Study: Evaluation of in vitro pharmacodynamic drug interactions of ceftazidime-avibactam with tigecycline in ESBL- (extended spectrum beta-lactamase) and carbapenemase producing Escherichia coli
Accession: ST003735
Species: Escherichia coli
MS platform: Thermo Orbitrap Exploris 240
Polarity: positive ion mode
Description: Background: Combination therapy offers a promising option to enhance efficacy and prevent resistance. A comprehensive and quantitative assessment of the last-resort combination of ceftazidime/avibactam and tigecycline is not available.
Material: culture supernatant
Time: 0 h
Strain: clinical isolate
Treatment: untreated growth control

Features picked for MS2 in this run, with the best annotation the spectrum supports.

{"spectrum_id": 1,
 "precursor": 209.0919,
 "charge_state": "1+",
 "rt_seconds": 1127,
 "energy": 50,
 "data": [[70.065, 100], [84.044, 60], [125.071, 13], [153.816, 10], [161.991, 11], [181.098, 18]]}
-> The ion is C10H13N2O3+.
Fragment ions: 70.065: C4H8N+; 84.044: C4H6NO+; 125.071: C6H9N2O+ loss of C4H4O2; 181.098: C9H13N2O2+ loss of CO
Candidates, with the chance of each: 1,7-diazatricyclo[7.3.0.03,7]dodecane-2,6,8-trione, O=C1C2CCC(=O)N2C(=O)C2CCCN12 as [M+H]+, p=0.21; Cyclo(Pro-Glu), O=C(O)CCC1NC(=O)C2CCCN2C1=O as [M+H-H2O]+, p=0.10; PyroGlu-Pro, O=C1CCC(C(=O)N2CCCC2C(=O)O)N1 as [M+H-H2O]+, p=0.06; none of these, p=0.63

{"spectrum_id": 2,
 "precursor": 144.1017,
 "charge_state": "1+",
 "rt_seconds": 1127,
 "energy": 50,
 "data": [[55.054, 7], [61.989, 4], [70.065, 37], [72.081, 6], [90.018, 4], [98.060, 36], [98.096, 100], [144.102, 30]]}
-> The ion is C7H14NO2+.
Fragment ions: 55.054: C4H7+ loss of C3H7NO2; 70.065: C4H8N+ loss of C3H6O2; 72.081: C4H10N+ loss of C3H4O2; 98.060: C5H8NO+ loss of C2H6O; 98.096: C6H12N+ loss of CH2O2; 144.102: C7H14NO2+ precursor

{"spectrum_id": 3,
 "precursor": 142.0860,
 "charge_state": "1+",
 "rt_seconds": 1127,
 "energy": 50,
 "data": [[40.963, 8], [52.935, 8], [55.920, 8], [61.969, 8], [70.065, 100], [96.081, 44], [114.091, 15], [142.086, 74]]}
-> The ion is C7H12NO2+.
Fragment ions: 70.065: C4H8N+ loss of C3H4O2; 96.081: C6H10N+ loss of CH2O2; 114.091: C6H12NO+ loss of CO; 142.086: C7H12NO2+ precursor
Candidates for C7H11NO2 [M+H]+, with the chance of each: CC1OC(=O)C2CCCN12, p=0.18; none of these, p=0.82

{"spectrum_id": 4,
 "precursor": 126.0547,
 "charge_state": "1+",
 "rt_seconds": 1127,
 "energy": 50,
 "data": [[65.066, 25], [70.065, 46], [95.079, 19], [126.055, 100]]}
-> The ion is C6H8NO2+.
Fragment ions: 70.065: C4H8N+ loss of C2O2; 126.055: C6H8NO2+ precursor

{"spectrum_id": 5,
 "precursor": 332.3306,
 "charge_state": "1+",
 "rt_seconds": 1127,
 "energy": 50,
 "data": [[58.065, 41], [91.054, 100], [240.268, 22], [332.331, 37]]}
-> Benzyl-dimethyl-tetradecylammonium, CCCCCCCCCCCCCC[N+](C)(C)Cc1ccccc1 or a close isomer (C23H42N, [M]+). Likely class: Benzene and substituted derivatives.
Fragment ions: 58.065: C3H8N+; 91.054: C7H7+; 240.268: C16H34N+ loss of C7H8; 332.331: C23H42N+ precursor
Candidates for C23H42N [M]+, with the chance of each: Benzyl-dimethyl-tetradecylammonium, CCCCCCCCCCCCCC[N+](C)(C)Cc1ccccc1, p=0.97; none of these, p=0.03

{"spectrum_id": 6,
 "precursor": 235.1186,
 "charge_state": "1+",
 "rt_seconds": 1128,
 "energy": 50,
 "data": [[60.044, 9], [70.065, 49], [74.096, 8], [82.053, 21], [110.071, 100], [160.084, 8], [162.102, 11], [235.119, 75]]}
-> The ion is C11H15N4O2+.
Fragment ions: 60.044: C2H6NO+; 70.065: C4H8N+; 110.071: C5H8N3+; 162.102: C9H12N3+ loss of C2H3NO2; 235.119: C11H15N4O2+ precursor

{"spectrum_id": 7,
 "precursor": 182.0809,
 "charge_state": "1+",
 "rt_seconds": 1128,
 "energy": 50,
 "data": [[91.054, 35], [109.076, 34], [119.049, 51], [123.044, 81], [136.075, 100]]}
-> C9H11NO3, seen as [M+H]+; assigned to Tyrosine, NC(Cc1ccc(O)cc1)C(=O)O.
Fragment ions: 91.054: C7H7+ benzyl/tropylium; 119.049: C8H7O+ loss of CH5NO2; 123.044: C7H7O2+ loss of C2H5NO; 136.075: C8H10NO+ tyrosine immonium
Candidates for C9H11NO3 [M+H]+, with the chance of each: Tyrosine, NC(Cc1ccc(O)cc1)C(=O)O, p=0.93; none of these, p=0.07

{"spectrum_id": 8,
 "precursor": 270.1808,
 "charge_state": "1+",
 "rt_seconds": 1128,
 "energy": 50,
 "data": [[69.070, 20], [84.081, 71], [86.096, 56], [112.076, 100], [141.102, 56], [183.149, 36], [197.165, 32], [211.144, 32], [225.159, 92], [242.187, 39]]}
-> The ion is C13H24N3O3+.
Fragment ions: 69.070: C5H9+; 84.081: C5H10N+; 86.096: C5H12N+; 112.076: C6H10NO+; 141.102: C7H13N2O+; 183.149: C10H19N2O+ loss of C3H5NO2; 197.165: C11H21N2O+ loss of C2H3NO2; 211.144: C11H19N2O2+ loss of C2H5NO; 225.159: C12H21N2O2+ loss of CH3NO; 242.187: C12H24N3O2+ loss of CO

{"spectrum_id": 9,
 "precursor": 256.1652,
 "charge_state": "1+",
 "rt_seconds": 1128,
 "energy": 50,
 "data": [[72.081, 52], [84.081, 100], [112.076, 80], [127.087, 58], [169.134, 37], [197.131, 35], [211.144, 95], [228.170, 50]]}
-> The ion is C12H22N3O3+.
Fragment ions: 72.081: C4H10N+; 84.081: C5H10N+; 112.076: C6H10NO+; 127.087: C6H11N2O+; 211.144: C11H19N2O2+ loss of CH3NO; 228.170: C11H22N3O2+ loss of CO

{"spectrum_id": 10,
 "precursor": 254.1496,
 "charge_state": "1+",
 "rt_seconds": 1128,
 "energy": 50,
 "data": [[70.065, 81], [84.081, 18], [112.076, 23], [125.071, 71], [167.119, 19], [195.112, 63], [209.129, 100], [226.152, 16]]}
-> The ion is C12H20N3O3+.
Fragment ions: 70.065: C4H8N+; 84.081: C5H10N+; 112.076: C6H10NO+; 125.071: C6H9N2O+; 167.119: C9H15N2O+ loss of C3H5NO2; 195.112: C10H15N2O2+ loss of C2H5NO; 209.129: C11H17N2O2+ loss of CH3NO

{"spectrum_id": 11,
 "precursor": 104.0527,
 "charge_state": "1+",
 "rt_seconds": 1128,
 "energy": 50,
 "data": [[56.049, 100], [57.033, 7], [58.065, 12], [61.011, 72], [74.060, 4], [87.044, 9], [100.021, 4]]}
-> Likely formula C4H9NS ([M+H]+, ion C4H10NS+).
Fragment ions: 56.049: C3H6N+ loss of CH4S; 58.065: C3H8N+ loss of CH2S; 61.011: C2H5S+ loss of C2H5N
Candidates for C4H9NS [M+H]+, with the chance of each: CSCCC=N (in silico), p=0.17; 1-(methylsulfanylmethyl)aziridine, CSCN1CC1, p=0.10; N-(methylsulfanylmethyl)ethenamine, C=CNCSC, p=0.05; none of these, p=0.68

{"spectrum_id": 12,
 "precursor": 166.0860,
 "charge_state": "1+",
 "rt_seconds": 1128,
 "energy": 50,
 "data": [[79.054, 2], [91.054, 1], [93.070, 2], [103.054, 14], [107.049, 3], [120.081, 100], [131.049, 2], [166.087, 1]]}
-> [M+H]+, C9H11NO2, NC(Cc1ccccc1)C(=O)O, Phenylalanine [level 2].
Fragment ions: 79.054: C6H7+ loss of C3H5NO2; 91.054: C7H7+ loss of C2H5NO2; 93.070: C7H9+ loss of C2H3NO2; 103.054: C8H7+ loss of CH5NO2; 107.049: C7H7O+ loss of C2H5NO; 120.081: C8H10N+ loss of CH2O2; 131.049: C9H7O+ loss of H2O + NH3; 166.087: C9H12NO2+ precursor

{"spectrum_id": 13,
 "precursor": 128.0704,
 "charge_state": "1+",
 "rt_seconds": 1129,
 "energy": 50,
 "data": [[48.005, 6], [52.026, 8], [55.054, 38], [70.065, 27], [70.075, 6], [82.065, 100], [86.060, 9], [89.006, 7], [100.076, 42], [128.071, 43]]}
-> The ion is C6H10NO2+.
Fragment ions: 55.054: C4H7+ loss of C2H3NO2; 70.065: C4H8N+ loss of C2H2O2; 82.065: C5H8N+ loss of CH2O2; 86.060: C4H8NO+ loss of C2H2O; 100.076: C5H10NO+ loss of CO; 128.071: C6H10NO2+ precursor

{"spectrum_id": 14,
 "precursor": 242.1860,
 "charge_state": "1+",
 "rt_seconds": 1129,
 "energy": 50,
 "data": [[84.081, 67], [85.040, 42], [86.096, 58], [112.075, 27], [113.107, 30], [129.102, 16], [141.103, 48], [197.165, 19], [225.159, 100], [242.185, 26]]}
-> The ion is C12H24N3O2+.
Fragment ions: 84.081: C5H10N+; 85.040: C3H5N2O+; 86.096: C5H12N+; 112.075: C6H10NO+; 113.107: C6H13N2+; 129.102: C6H13N2O+; 141.103: C7H13N2O+; 197.165: C11H21N2O+ loss of CH3NO; 225.159: C12H21N2O2+ loss of NH3; 242.185: C12H24N3O2+ precursor

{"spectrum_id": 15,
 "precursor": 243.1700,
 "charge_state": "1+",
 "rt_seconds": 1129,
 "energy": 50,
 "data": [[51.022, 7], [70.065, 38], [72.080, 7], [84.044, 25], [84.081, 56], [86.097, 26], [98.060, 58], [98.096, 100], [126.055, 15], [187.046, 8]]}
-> The ion is C12H23N2O3+.
Fragment ions: 70.065: C4H8N+; 72.080: C4H10N+; 84.044: C4H6NO+; 84.081: C5H10N+; 86.097: C5H12N+; 98.060: C5H8NO+; 98.096: C6H12N+; 126.055: C6H8NO2+

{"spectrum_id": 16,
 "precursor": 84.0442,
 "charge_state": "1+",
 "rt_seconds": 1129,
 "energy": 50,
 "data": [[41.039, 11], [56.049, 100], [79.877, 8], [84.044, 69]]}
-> The ion is C4H6NO+. May be an in-source fragment.
Fragment ions: 41.039: C3H5+ loss of HNCO; 56.049: C3H6N+ loss of CO; 84.044: C4H6NO+ precursor

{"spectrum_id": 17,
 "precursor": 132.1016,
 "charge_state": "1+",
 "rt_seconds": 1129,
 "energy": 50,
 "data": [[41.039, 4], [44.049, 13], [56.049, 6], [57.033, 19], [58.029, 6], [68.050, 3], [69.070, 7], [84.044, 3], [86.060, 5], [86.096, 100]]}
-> Level 3: C6H13NO2 | [M+H]+ | Leucine or isomer | CC(C)CC(N)C(=O)O Could also be Norleucine (CCCCC(N)C(=O)O).
Fragment ions: 41.039: C3H5+ loss of C3H9NO2; 44.049: C2H6N+ loss of C4H8O2; 69.070: C5H9+ loss of CH5NO2; 86.096: C5H12N+ loss of CH2O2

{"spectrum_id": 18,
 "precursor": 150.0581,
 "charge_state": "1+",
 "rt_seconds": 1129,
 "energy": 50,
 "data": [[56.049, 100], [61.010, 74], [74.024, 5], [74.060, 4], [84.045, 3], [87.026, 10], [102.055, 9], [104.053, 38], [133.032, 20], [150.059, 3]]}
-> Putatively Methionine (C5H11NO2S, [M+H]+): NC(CCSC)C(=O)O.
Fragment ions: 56.049: C3H6N+ loss of C2H6O2S; 61.010: C2H5S+ loss of C3H7NO2; 74.024: C2H4NO2+ loss of C3H8S; 74.060: C3H8NO+ loss of C2H4OS; 84.045: C4H6NO+ loss of CH6OS; 87.026: C4H7S+ loss of CH5NO2; 102.055: C4H8NO2+ loss of CH4S; 104.053: C4H10NS+ loss of CH2O2; 133.032: C5H9O2S+ loss of NH3; 150.059: C5H12NO2S+ precursor

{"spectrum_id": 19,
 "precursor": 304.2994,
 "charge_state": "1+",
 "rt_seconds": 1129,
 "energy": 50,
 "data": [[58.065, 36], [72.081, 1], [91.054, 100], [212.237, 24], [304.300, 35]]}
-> Benzododecinium, CCCCCCCCCCCC[N+](C)(C)Cc1ccccc1 or a close isomer (C21H38N, [M]+).
Fragment ions: 58.065: C3H8N+; 91.054: C7H7+; 212.237: C14H30N+ loss of C7H8; 304.300: C21H38N+ precursor
Candidates for C21H38N [M]+, with the chance of each: Benzododecinium, CCCCCCCCCCCC[N+](C)(C)Cc1ccccc1, p=0.97; none of these, p=0.03

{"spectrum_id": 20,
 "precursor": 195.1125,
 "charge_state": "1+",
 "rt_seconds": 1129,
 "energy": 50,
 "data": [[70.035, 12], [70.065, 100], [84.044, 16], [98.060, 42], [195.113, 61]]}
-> Likely formula C10H14N2O2 ([M+H]+, ion C10H15N2O2+).
Fragment ions: 70.065: C4H8N+; 84.044: C4H6NO+; 98.060: C5H8NO+ loss of C5H7NO; 195.113: C10H15N2O2+ precursor
Candidates for C10H14N2O2 [M+H]+, with the chance of each: O=C1C2CCCN2C(=O)C2CCCN12, p=0.40; none of these, p=0.60

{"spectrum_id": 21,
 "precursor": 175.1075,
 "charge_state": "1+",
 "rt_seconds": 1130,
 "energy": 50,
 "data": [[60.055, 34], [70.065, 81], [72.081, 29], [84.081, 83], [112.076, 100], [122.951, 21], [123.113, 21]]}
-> The ion is C7H15N2O3+.
Fragment ions: 70.065: C4H8N+; 72.081: C4H10N+; 84.081: C5H10N+ loss of C2H5NO3; 112.076: C6H10NO+ loss of CH5NO2
Candidates for C7H14N2O3 [M+H]+, with the chance of each: N-epsilon-Formyl-L-lysine, NC(CCCCNC=O)C(=O)O, p=0.20; none of these, p=0.80

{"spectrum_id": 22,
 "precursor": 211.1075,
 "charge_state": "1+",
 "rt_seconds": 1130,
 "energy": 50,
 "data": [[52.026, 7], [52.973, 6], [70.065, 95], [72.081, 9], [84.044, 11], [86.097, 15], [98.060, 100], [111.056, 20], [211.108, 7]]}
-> The ion is C10H15N2O3+.
Fragment ions: 70.065: C4H8N+; 72.081: C4H10N+; 84.044: C4H6NO+; 86.097: C5H12N+; 98.060: C5H8NO+; 111.056: C5H7N2O+; 211.108: C10H15N2O3+ precursor
Candidates for C10H14N2O3 [M+H]+, with the chance of each: Cyclic-Pro-hyp, O=C1C2CC(O)CN2C(=O)C2CCCN12, p=0.10; none of these, p=0.90

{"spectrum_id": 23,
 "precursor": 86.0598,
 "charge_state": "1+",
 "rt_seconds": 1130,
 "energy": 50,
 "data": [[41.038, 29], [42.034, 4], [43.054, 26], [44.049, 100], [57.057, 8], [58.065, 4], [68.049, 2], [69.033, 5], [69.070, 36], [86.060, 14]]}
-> Likely formula C4H7NO ([M+H]+, ion C4H8NO+).
Fragment ions: 41.038: C3H5+ loss of CH3NO; 42.034: C2H4N+ loss of C2H4O; 43.054: C3H7+ loss of HNCO; 44.049: C2H6N+ loss of C2H2O; 69.033: C4H5O+ loss of NH3; 86.060: C4H8NO+ precursor
Candidates for C4H7NO [M+H]+, with the chance of each: pyrrolidin-3-one, O=C1CCNC1, p=0.10; 2-methylazetidin-3-one, CC1NCC1=O, p=0.03; none of these, p=0.87

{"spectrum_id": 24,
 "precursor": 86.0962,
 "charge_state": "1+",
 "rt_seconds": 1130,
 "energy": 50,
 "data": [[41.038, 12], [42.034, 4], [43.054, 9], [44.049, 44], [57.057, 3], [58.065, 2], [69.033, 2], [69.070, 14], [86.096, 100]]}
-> The ion is C5H12N+.
Fragment ions: 41.038: C3H5+ loss of C2H7N; 42.034: C2H4N+ loss of C3H8; 43.054: C3H7+ loss of C2H5N; 44.049: C2H6N+ loss of C3H6; 69.070: C5H9+ loss of NH3; 86.096: C5H12N+ precursor

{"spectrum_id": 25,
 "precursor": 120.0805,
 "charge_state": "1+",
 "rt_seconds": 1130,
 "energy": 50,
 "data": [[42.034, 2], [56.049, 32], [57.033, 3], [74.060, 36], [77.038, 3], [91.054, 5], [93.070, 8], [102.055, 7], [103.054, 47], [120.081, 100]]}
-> The ion is C8H10N+. May be an in-source fragment.
Fragment ions: 56.049: C3H6N+ loss of C5H4; 77.038: C6H5+ loss of C2H5N; 91.054: C7H7+ loss of CH3N; 93.070: C7H9+ loss of HCN; 103.054: C8H7+ loss of NH3; 120.081: C8H10N+ precursor

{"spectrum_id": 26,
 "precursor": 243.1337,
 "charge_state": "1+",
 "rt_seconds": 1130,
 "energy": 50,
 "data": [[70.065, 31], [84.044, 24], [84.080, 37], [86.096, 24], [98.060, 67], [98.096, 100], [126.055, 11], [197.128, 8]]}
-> The ion is C11H19N2O4+.
Fragment ions: 70.065: C4H8N+; 84.044: C4H6NO+; 84.080: C5H10N+; 86.096: C5H12N+; 98.060: C5H8NO+; 98.096: C6H12N+; 126.055: C6H8NO2+; 197.128: C10H17N2O2+ loss of CH2O2

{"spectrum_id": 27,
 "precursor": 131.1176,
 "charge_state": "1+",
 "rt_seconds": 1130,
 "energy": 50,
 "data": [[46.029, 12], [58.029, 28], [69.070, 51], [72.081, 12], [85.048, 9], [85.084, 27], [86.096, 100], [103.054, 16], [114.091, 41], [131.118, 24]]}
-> Likely formula C6H14N2O ([M+H]+, ion C6H15N2O+).
Fragment ions: 46.029: CH4NO+ loss of C5H11N; 58.029: C2H4NO+ loss of C4H11N; 69.070: C5H9+ loss of CH6N2O; 72.081: C4H10N+ loss of C2H5NO; 86.096: C5H12N+ loss of CH3NO; 114.091: C6H12NO+ loss of NH3; 131.118: C6H15N2O+ precursor
Candidates for C6H14N2O [M+H]+, with the chance of each: N-(5-aminopentyl)formamide, NCCCCCNC=O, p=0.45; none of these, p=0.55

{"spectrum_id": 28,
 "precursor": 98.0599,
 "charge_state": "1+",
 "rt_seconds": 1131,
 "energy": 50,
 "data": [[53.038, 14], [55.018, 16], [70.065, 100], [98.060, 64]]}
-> The ion is C5H8NO+.
Fragment ions: 53.038: C4H5+ loss of CH3NO; 55.018: C3H3O+ loss of C2H5N; 70.065: C4H8N+ loss of CO; 98.060: C5H8NO+ precursor
Candidates for C5H7NO [M+H]+, with the chance of each: 3-prop-2-enylaziridin-2-one, C=CCC1NC1=O, p=0.07; 3-methyl-4-methylideneazetidin-2-one, C=C1NC(=O)C1C, p=0.03; none of these, p=0.90

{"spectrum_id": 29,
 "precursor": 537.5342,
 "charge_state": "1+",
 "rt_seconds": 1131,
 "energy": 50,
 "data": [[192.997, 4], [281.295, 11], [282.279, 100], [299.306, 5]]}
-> Likely formula C34H68N2O2 ([M+H]+, ion C34H69N2O2+).
Fragment ions: 281.295: C18H37N2+; 282.279: C18H36NO+; 299.306: C18H39N2O+
Candidates for C34H68N2O2 [M+H]+, with the chance of each: N-[2-(hexadecanoylamino)ethyl]hexadecanamide, CCCCCCCCCCCCCCCC(=O)NCCNC(=O)CCCCCCCCCCCCCCC, p=0.59; none of these, p=0.41

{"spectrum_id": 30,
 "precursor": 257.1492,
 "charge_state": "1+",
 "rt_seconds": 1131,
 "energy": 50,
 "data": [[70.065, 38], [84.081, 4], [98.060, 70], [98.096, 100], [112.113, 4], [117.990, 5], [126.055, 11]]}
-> Likely formula C12H20N2O4 ([M+H]+, ion C12H21N2O4+). Likely class: Carboxylic acids and derivatives.
Fragment ions: 70.065: C4H8N+; 84.081: C5H10N+; 98.060: C5H8NO+; 98.096: C6H12N+; 112.113: C7H14N+; 126.055: C6H8NO2+
Candidates for C12H20N2O4 [M+H]+, with the chance of each: CCC(C)C(NC(=O)CN1CCCC1=O)C(=O)O, p=0.10; CC(C)CC(NC(=O)C1CCCN1C=O)C(=O)O (in silico), p=0.06; CCC(C)C(NC(=O)C1CCCN1C=O)C(=O)O (in silico), p=0.05; CC(C)CC(NC(=O)CN1CCCC1=O)C(=O)O, p=0.03; none of these, p=0.76

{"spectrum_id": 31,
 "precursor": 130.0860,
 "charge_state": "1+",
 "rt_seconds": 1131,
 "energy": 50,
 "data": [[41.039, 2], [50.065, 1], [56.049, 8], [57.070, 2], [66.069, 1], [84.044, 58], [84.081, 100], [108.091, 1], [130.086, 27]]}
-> The ion is C6H12NO2+.
Fragment ions: 56.049: C3H6N+ loss of C3H6O2; 84.044: C4H6NO+ loss of C2H6O; 84.081: C5H10N+ loss of CH2O2; 130.086: C6H12NO2+ precursor

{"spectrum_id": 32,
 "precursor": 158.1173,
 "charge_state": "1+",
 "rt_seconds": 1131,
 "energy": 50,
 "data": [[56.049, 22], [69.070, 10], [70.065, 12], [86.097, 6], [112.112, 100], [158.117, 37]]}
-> Likely formula C8H15NO2 ([M+H]+, ion C8H16NO2+). Likely class: Carboxylic acids and derivatives.
Fragment ions: 56.049: C3H6N+; 69.070: C5H9+ loss of C3H7NO2; 70.065: C4H8N+ loss of C4H8O2; 86.097: C5H12N+ loss of C3H4O2; 112.112: C7H14N+ loss of CH2O2; 158.117: C8H16NO2+ precursor
Candidates for C8H15NO2 [M+H]+, with the chance of each: 2-(ethenylamino)-4-methylpentanoic acid, C=CNC(CC(C)C)C(=O)O, p=0.19; 2-methyl-4-(2-methylpropyl)-1,3-oxazolidin-5-one, CC(C)CC1NC(C)OC1=O, p=0.09; 2-(pentylideneamino)propanoic acid, CCCCC=NC(C)C(=O)O, p=0.06; C=CNC(C(=O)O)C(C)CC (in silico), p=0.05; none of these, p=0.61

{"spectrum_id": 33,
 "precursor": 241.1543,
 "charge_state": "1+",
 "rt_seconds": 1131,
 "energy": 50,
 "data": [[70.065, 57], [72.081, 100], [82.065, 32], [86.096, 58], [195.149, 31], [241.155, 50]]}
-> The ion is C12H21N2O3+.
Fragment ions: 70.065: C4H8N+; 72.081: C4H10N+; 82.065: C5H8N+; 86.096: C5H12N+; 195.149: C11H19N2O+ loss of CH2O2; 241.155: C12H21N2O3+ precursor

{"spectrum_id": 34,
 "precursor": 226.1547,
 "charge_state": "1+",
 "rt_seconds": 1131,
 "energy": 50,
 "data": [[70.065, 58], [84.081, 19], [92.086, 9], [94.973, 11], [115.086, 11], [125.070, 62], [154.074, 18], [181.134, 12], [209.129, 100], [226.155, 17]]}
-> The ion is C11H20N3O2+.
Fragment ions: 70.065: C4H8N+; 84.081: C5H10N+; 115.086: C5H11N2O+; 125.070: C6H9N2O+; 154.074: C7H10N2O2+•; 181.134: C10H17N2O+ loss of CH3NO; 209.129: C11H17N2O2+ loss of NH3; 226.155: C11H20N3O2+ precursor

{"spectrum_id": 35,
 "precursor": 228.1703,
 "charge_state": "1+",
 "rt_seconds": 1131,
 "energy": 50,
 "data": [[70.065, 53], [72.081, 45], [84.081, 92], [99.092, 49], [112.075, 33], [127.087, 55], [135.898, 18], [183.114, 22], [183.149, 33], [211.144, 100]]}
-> The ion is C11H22N3O2+.
Fragment ions: 70.065: C4H8N+; 72.081: C4H10N+; 84.081: C5H10N+; 99.092: C5H11N2+; 112.075: C6H10NO+; 127.087: C6H11N2O+; 183.114: C9H15N2O2+ loss of C2H7N; 183.149: C10H19N2O+ loss of CH3NO; 211.144: C11H19N2O2+ loss of NH3

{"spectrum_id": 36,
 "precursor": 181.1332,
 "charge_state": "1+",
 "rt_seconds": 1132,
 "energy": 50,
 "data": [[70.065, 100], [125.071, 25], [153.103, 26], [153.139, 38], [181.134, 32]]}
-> The ion is C10H17N2O+.
Fragment ions: 70.065: C4H8N+; 125.071: C6H9N2O+ loss of C4H8; 153.103: C8H13N2O+ loss of C2H4; 153.139: C9H17N2+ loss of CO; 181.134: C10H17N2O+ precursor

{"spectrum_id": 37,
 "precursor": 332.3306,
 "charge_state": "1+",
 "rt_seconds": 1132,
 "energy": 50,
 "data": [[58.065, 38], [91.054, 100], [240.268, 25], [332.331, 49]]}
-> Benzyl-dimethyl-tetradecylammonium, CCCCCCCCCCCCCC[N+](C)(C)Cc1ccccc1 or a close isomer (C23H42N, [M]+). Likely class: Benzene and substituted derivatives.
Fragment ions: 58.065: C3H8N+; 91.054: C7H7+; 240.268: C16H34N+ loss of C7H8; 332.331: C23H42N+ precursor
Candidates for C23H42N [M]+, with the chance of each: Benzyl-dimethyl-tetradecylammonium, CCCCCCCCCCCCCC[N+](C)(C)Cc1ccccc1, p=0.97; none of these, p=0.03

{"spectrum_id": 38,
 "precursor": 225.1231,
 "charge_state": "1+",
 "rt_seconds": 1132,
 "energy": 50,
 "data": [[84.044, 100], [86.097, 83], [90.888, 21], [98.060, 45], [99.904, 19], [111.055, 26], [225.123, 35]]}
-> The ion is C11H17N2O3+.
Fragment ions: 84.044: C4H6NO+; 86.097: C5H12N+; 98.060: C5H8NO+; 111.055: C5H7N2O+; 225.123: C11H17N2O3+ precursor
